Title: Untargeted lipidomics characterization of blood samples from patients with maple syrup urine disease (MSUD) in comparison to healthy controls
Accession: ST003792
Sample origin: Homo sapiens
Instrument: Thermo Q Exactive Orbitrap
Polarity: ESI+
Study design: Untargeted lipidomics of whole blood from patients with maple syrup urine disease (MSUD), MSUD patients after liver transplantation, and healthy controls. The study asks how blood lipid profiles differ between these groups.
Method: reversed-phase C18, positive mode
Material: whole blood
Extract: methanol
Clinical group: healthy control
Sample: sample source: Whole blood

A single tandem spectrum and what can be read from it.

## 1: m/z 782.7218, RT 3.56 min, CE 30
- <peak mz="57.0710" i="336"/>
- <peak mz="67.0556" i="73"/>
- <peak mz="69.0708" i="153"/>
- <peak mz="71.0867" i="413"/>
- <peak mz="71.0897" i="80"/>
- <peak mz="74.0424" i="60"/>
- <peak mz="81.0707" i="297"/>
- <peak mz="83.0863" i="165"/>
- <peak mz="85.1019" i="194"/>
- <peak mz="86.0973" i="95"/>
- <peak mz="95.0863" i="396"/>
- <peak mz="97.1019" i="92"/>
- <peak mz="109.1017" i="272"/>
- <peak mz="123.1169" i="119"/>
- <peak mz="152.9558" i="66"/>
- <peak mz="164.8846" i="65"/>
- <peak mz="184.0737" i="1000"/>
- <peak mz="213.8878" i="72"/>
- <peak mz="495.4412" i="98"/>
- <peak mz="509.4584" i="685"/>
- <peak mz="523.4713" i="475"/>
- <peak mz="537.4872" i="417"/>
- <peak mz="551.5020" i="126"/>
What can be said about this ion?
Level 3: TG 45:0 | C48H92O6 | [M+NH4]+. Only the total of carbons and double bonds is known.
Assigned peaks: 57.0710 = C4H9+; 67.0556 = C5H7+; 69.0708 = C5H9+; 71.0867 = C5H11+; 81.0707 = C6H9+; 83.0863 = C6H11+; 85.1019 = C6H13+; 95.0863 = C7H11+; 97.1019 = C7H13+; 109.1017 = C8H13+; 123.1169 = C9H15+; 509.4584 = C32H61O4+
